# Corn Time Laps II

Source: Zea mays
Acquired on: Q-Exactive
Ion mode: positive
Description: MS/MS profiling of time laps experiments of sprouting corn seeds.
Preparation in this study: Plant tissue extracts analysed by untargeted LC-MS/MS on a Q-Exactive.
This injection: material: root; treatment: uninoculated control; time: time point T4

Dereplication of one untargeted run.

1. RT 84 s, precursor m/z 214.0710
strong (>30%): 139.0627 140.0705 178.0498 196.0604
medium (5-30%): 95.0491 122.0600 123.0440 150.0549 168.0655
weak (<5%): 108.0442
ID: Ion C9H12NO5+, likely [M+H]+ of C9H11NO5; structure open. Estimated probability 1.00.
Fragment ions: 95.0491: C6H7O+; 108.0442: C6H6NO+; 122.0600: C7H8NO+ (loss of C2H4O4); 123.0440: C7H7O2+ (loss of C2H5NO3); 139.0627: C7H9NO2+•; 140.0705: C7H10NO2+ (loss of C2H2O3); 150.0549: C8H8NO2+ (loss of CH2O2 + H2O); 168.0655: C8H10NO3+ (loss of CH2O2); 178.0498: C9H8NO3+ (loss of 2 H2O); 196.0604: C9H10NO4+ (loss of H2O)

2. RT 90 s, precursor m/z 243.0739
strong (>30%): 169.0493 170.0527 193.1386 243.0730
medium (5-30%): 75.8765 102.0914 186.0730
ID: Unknown.

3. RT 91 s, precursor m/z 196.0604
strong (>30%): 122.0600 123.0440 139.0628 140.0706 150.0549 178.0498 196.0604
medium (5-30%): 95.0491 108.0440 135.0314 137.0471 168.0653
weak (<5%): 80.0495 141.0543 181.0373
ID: Ion formula C9H10NO4+; adduct and structure open. Estimated probability 1.00.
Fragment ions: 95.0491: C6H7O+; 108.0440: C6H6NO+ (loss of C3H4O3); 122.0600: C7H8NO+ (loss of C2H2O3); 123.0440: C7H7O2+ (loss of C2H3NO2); 137.0471: C7H7NO2+•; 139.0628: C7H9NO2+•; 140.0706: C7H10NO2+ (loss of C2O2); 141.0543: C7H9O3+ (loss of C2HNO); 150.0549: C8H8NO2+ (loss of CH2O2); 168.0653: C8H10NO3+ (loss of CO); 178.0498: C9H8NO3+ (loss of H2O); 196.0604: C9H10NO4+ precursor

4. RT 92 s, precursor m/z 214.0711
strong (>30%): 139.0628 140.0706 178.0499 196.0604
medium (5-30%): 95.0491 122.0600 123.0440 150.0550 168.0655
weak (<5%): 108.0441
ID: Ion C9H12NO5+, likely [M+H]+ of C9H11NO5; structure open. Estimated probability 1.00.
Fragment ions: 95.0491: C6H7O+; 108.0441: C6H6NO+; 122.0600: C7H8NO+ (loss of C2H4O4); 123.0440: C7H7O2+ (loss of C2H5NO3); 139.0628: C7H9NO2+•; 140.0706: C7H10NO2+ (loss of C2H2O3); 150.0550: C8H8NO2+ (loss of CH2O2 + H2O); 168.0655: C8H10NO3+ (loss of CH2O2); 178.0499: C9H8NO3+ (loss of 2 H2O); 196.0604: C9H10NO4+ (loss of H2O)

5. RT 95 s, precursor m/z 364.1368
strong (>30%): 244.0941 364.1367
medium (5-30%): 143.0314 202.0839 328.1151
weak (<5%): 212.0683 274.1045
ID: Ion C16H23NNaO7+, likely [M+Na]+ of C16H23NO7; structure open. Estimated probability 0.95.
Fragment ions: 143.0314: C4H8NaO4+; 202.0839: C10H13NNaO2+; 212.0683: C11H11NNaO2+; 244.0941: C12H15NNaO3+; 274.1045: C13H17NNaO4+ (loss of C3H6O3); 364.1367: C16H23NNaO7+ precursor
Structure candidates for C16H23NO7 [M+Na]+, most likely first: 0.30 COc1cc(C=CCNC(C=O)C(O)C(O)C(O)CO)ccc1O; 0.09 COC(=O)C(Cc1ccccc1)NC(C=O)C(O)C(O)C(O)CO (in silico); 0.61 something else

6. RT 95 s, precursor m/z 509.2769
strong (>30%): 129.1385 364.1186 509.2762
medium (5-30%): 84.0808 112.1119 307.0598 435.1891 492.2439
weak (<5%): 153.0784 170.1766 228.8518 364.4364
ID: Ion C28H37N4O5+, likely [M+H]+ of C28H36N4O5; structure open. Estimated probability 0.97.
Fragment ions: 84.0808: C5H10N+; 112.1119: C7H14N+; 129.1385: C7H17N2+; 307.0598: C18H11O5+; 364.1186: C21H18NO5+; 435.1891: C25H27N2O5+ (loss of C3H10N2); 509.2762: C28H37N4O5+ precursor

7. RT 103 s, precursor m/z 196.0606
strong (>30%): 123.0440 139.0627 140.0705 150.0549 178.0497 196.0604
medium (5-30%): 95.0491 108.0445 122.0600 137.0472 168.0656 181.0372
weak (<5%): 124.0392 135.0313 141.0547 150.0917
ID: Ion formula C9H10NO4+; adduct and structure open. Estimated probability 1.00.
Fragment ions: 95.0491: C6H7O+; 108.0445: C6H6NO+ (loss of C3H4O3); 122.0600: C7H8NO+ (loss of C2H2O3); 123.0440: C7H7O2+ (loss of C2H3NO2); 124.0392: C6H6NO2+ (loss of C3H4O2); 137.0472: C7H7NO2+•; 139.0627: C7H9NO2+•; 140.0705: C7H10NO2+ (loss of C2O2); 150.0549: C8H8NO2+ (loss of CH2O2); 168.0656: C8H10NO3+ (loss of CO); 178.0497: C9H8NO3+ (loss of H2O); 196.0604: C9H10NO4+ precursor

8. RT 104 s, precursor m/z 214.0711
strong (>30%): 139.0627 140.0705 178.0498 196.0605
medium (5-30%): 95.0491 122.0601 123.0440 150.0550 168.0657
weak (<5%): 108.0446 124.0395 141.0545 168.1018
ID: Ion C9H12NO5+, likely [M+H]+ of C9H11NO5; structure open. Estimated probability 1.00.
Fragment ions: 95.0491: C6H7O+; 122.0601: C7H8NO+ (loss of C2H4O4); 123.0440: C7H7O2+ (loss of C2H5NO3); 139.0627: C7H9NO2+•; 140.0705: C7H10NO2+ (loss of C2H2O3); 150.0550: C8H8NO2+ (loss of CH2O2 + H2O); 168.0657: C8H10NO3+ (loss of CH2O2); 178.0498: C9H8NO3+ (loss of 2 H2O); 196.0605: C9H10NO4+ (loss of H2O)

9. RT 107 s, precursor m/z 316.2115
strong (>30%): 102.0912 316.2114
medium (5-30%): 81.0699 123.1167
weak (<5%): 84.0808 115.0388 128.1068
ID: Ion C16H30NO5+, likely [M+H]+ of C16H29NO5; structure open. Class: Fatty Acyls. Estimated probability 0.91.
Fragment ions: 81.0699: C6H9+; 84.0808: C5H10N+; 102.0912: C5H12NO+; 115.0388: C5H7O3+; 123.1167: C9H15+; 316.2114: C16H30NO5+ precursor
Structure candidates for C16H29NO5 [M+H]+, most likely first: 0.11 COC(=O)CCC(=O)OCCN1C(C)(C)CC(O)CC1(C)C; 0.03 CC1(C)CC(OC(=O)CCCC(=O)O)CC(C)(C)N1CCO (in silico); 0.03 COC(=O)CCC(=O)OC1CC(C)(C)N(CCO)C(C)(C)C1 (in silico); 0.83 something else

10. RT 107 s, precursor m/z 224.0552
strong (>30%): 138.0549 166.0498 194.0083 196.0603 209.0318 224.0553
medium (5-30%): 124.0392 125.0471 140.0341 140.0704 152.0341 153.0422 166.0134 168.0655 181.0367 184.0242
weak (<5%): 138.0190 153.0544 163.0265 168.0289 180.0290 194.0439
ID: Best ion formula, uncertain: C10H10NO5+. Estimated probability 0.81.
Fragment ions: 124.0392: C6H6NO2+; 138.0549: C7H8NO2+ (loss of C3H2O3); 140.0341: C6H6NO3+ (loss of C4H4O2); 140.0704: C7H10NO2+ (loss of C3O3); 152.0341: C7H6NO3+ (loss of C3H4O2); 153.0422: C7H7NO3+•; 153.0544: C8H9O3+ (loss of C2HNO2); 166.0134: C7H4NO4+ (loss of C3H6O); 166.0498: C8H8NO3+ (loss of C2H2O2); 168.0655: C8H10NO3+ (loss of C2O2); 180.0290: C8H6NO4+ (loss of C2H4O); 181.0367: C8H7NO4+•; 184.0242: C7H6NO5+ (loss of C3H4); 196.0603: C9H10NO4+ (loss of CO); 209.0318: C9H7NO5+•; 224.0553: C10H10NO5+ precursor

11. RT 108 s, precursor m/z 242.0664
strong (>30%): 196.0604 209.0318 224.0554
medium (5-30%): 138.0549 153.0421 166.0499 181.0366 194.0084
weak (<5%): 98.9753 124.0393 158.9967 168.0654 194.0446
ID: Best ion formula, uncertain: C10H12NO6+. Estimated probability 0.68.
Fragment ions: 138.0549: C7H8NO2+; 166.0499: C8H8NO3+ (loss of C2H4O3); 196.0604: C9H10NO4+ (loss of CH2O2); 209.0318: C9H7NO5+•; 224.0554: C10H10NO5+ (loss of H2O)

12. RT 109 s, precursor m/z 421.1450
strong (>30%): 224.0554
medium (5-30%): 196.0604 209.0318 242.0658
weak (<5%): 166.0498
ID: Ion C16H25N2O11+, likely [M+NH4]+ of C16H21NO11; structure open. Estimated probability 0.99.
Fragment ions: 166.0498: C8H8NO3+; 196.0604: C9H10NO4+; 224.0554: C10H10NO5+; 242.0658: C10H12NO6+
Structure candidates for C16H21NO11 [M+NH4]+, most likely first: 0.30 COc1ccc2c(c1OC)OC(OC1OC(CO)C(O)C(O)C1O)C(=O)N2O; 0.70 something else

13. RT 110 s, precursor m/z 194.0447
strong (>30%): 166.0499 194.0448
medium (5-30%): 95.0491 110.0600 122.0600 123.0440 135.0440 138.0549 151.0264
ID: Ion formula C9H8NO4+; adduct and structure open. May be an in-source fragment. Estimated probability 1.00.
Fragment ions: 95.0491: C6H7O+ (loss of C3HNO3); 110.0600: C6H8NO+ (loss of C3O3); 122.0600: C7H8NO+ (loss of C2O3); 123.0440: C7H7O2+ (loss of C2HNO2); 135.0440: C8H7O2+ (loss of CHNO2); 138.0549: C7H8NO2+ (loss of C2O2); 166.0499: C8H8NO3+ (loss of CO); 194.0448: C9H8NO4+ precursor

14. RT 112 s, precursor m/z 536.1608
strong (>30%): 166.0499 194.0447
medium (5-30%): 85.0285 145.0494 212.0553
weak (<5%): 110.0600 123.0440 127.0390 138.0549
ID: Ion formula C21H30NO15+; adduct and structure open. Class: Benzoxazines. Estimated probability 1.00.
Fragment ions: 85.0285: C4H5O2+; 110.0600: C6H8NO+; 127.0390: C6H7O3+; 145.0494: C6H9O4+; 166.0499: C8H8NO3+; 194.0447: C9H8NO4+; 212.0553: C9H10NO5+

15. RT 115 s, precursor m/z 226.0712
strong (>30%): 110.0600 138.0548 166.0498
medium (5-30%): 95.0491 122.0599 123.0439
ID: Ion formula C10H12NO5+; adduct and structure open. Estimated probability 1.00.
Fragment ions: 95.0491: C6H7O+; 110.0600: C6H8NO+; 122.0599: C7H8NO+; 123.0439: C7H7O2+; 138.0548: C7H8NO2+ (loss of C3H4O3); 166.0498: C8H8NO3+ (loss of C2H4O2)

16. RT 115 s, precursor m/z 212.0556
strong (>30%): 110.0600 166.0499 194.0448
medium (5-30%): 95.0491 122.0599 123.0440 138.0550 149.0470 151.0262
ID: Ion formula C9H10NO5+; adduct and structure open. Class: Benzoxazines. Estimated probability 1.00.
Fragment ions: 95.0491: C6H7O+; 110.0600: C6H8NO+; 122.0599: C7H8NO+ (loss of C2H2O4); 123.0440: C7H7O2+ (loss of C2H3NO3); 138.0550: C7H8NO2+ (loss of C2H2O3); 166.0499: C8H8NO3+ (loss of CH2O2); 194.0448: C9H8NO4+ (loss of H2O)

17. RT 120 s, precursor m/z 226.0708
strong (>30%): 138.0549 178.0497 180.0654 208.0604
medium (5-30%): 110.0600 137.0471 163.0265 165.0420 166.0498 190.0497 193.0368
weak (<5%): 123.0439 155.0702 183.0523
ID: Ion formula C10H12NO5+; adduct and structure open. Estimated probability 1.00.
Fragment ions: 110.0600: C6H8NO+; 138.0549: C7H8NO2+ (loss of C3H4O3); 155.0702: C8H11O3+ (loss of C2HNO2); 165.0420: C8H7NO3+•; 166.0498: C8H8NO3+ (loss of C2H4O2); 178.0497: C9H8NO3+ (loss of CH4O2); 180.0654: C9H10NO3+ (loss of CH2O2); 190.0497: C10H8NO3+ (loss of 2 H2O); 193.0368: C9H7NO4+•; 208.0604: C10H10NO4+ (loss of H2O)

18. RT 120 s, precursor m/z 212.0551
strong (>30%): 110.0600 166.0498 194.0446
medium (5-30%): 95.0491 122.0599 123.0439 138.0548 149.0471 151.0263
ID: Ion formula C9H10NO5+; adduct and structure open. Class: Benzoxazines. Estimated probability 1.00.
Fragment ions: 95.0491: C6H7O+; 110.0600: C6H8NO+; 122.0599: C7H8NO+ (loss of C2H2O4); 123.0439: C7H7O2+ (loss of C2H3NO3); 138.0548: C7H8NO2+ (loss of C2H2O3); 166.0498: C8H8NO3+ (loss of CH2O2); 194.0446: C9H8NO4+ (loss of H2O)

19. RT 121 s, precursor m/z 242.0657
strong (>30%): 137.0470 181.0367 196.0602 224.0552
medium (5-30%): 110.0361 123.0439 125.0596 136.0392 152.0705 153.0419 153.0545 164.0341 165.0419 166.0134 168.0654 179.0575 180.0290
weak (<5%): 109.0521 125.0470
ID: Ion formula C10H12NO6+; adduct and structure open. Estimated probability 1.00.
Fragment ions: 110.0361: C6H6O2+•; 123.0439: C7H7O2+; 125.0596: C7H9O2+; 136.0392: C7H6NO2+; 137.0470: C7H7NO2+•; 152.0705: C8H10NO2+ (loss of C2H2O4); 153.0545: C8H9O3+ (loss of C2H3NO3); 164.0341: C8H6NO3+ (loss of C2H6O3); 166.0134: C7H4NO4+ (loss of C3H8O2); 168.0654: C8H10NO3+ (loss of C2H2O3); 179.0575: C9H9NO3+•; 180.0290: C8H6NO4+ (loss of C2H6O2); 181.0367: C8H7NO4+•; 196.0602: C9H10NO4+ (loss of CH2O2); 224.0552: C10H10NO5+ (loss of H2O)

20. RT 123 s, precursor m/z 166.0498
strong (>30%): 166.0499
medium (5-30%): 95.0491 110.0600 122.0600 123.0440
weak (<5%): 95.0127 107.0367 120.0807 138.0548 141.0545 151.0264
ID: Formula C8H7NO3, ion [M+H]+. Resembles Coixol (COc1ccc2[nH]c(=O)oc2c1) but not peak for peak; possibly an isomer. Possibly an in-source product of 17.
Fragment ions: 95.0491: C6H7O+ (loss of C2HNO2); 110.0600: C6H8NO+ (loss of C2O2); 122.0600: C7H8NO+ (loss of CO2); 123.0440: C7H7O2+ (loss of HNCO); 138.0548: C7H8NO2+ (loss of CO); 151.0264: C7H5NO3+•; 166.0499: C8H8NO3+ precursor

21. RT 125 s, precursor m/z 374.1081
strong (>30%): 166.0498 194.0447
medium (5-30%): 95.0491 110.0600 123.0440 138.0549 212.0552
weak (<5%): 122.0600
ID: Formula C15H19NO10, ion [M+H]+. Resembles DIMBOA + O-Hex (COc1ccc2c(c1)OC(OC1OC(CO)C(O)C(O)C1O)C(=O)N2O) but not peak for peak; possibly an isomer. Class: Organooxygen compounds.
Fragment ions: 95.0491: C6H7O+; 110.0600: C6H8NO+; 122.0600: C7H8NO+; 138.0549: C7H8NO2+; 166.0498: C8H8NO3+; 194.0447: C9H8NO4+; 212.0552: C9H10NO5+

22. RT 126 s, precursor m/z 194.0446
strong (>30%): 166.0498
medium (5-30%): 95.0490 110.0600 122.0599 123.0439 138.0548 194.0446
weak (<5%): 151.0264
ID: Ion formula C9H8NO4+; adduct and structure open. Estimated probability 1.00.
Fragment ions: 95.0490: C6H7O+ (loss of C3HNO3); 110.0600: C6H8NO+ (loss of C3O3); 122.0599: C7H8NO+ (loss of C2O3); 123.0439: C7H7O2+ (loss of C2HNO2); 138.0548: C7H8NO2+ (loss of C2O2); 166.0498: C8H8NO3+ (loss of CO); 194.0446: C9H8NO4+ precursor

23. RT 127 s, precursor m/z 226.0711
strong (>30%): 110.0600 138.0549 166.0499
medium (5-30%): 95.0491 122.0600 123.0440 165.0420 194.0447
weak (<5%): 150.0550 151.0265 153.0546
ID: Tentative: HDMBOA (C10H11NO5, [M+H]+), OC1Oc2cc(OC)ccc2N(OC)C1=O, or a close isomer.
Fragment ions: 110.0600: C6H8NO+; 122.0600: C7H8NO+; 138.0549: C7H8NO2+ (loss of C3H4O3); 150.0550: C8H8NO2+ (loss of C2H4O3); 166.0499: C8H8NO3+ (loss of C2H4O2)

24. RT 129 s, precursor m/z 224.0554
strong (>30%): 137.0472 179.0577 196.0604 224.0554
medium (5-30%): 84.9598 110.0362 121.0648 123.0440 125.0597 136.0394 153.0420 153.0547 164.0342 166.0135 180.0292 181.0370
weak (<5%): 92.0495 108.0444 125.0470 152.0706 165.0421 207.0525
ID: Ion formula C10H10NO5+; adduct and structure open. May be an in-source fragment. Estimated probability 1.00.
Fragment ions: 92.0495: C6H6N+; 108.0444: C6H6NO+; 110.0362: C6H6O2+•; 121.0648: C8H9O+; 123.0440: C7H7O2+; 125.0597: C7H9O2+ (loss of C3HNO3); 136.0394: C7H6NO2+ (loss of C3H4O3); 137.0472: C7H7NO2+•; 153.0547: C8H9O3+ (loss of C2HNO2); 164.0342: C8H6NO3+ (loss of C2H4O2); 166.0135: C7H4NO4+ (loss of C3H6O); 179.0577: C9H9NO3+•; 180.0292: C8H6NO4+ (loss of C2H4O); 181.0370: C8H7NO4+•; 196.0604: C9H10NO4+ (loss of CO); 224.0554: C10H10NO5+ precursor

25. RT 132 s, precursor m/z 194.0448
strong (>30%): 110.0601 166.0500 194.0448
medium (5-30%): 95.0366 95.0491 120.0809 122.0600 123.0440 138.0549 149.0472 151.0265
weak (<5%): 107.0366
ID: Ion formula C9H8NO4+; adduct and structure open. Estimated probability 1.00.
Fragment ions: 95.0491: C6H7O+ (loss of C3HNO3); 110.0601: C6H8NO+ (loss of C3O3); 122.0600: C7H8NO+ (loss of C2O3); 123.0440: C7H7O2+ (loss of C2HNO2); 138.0549: C7H8NO2+ (loss of C2O2); 149.0472: C8H7NO2+•; 166.0500: C8H8NO3+ (loss of CO); 194.0448: C9H8NO4+ precursor
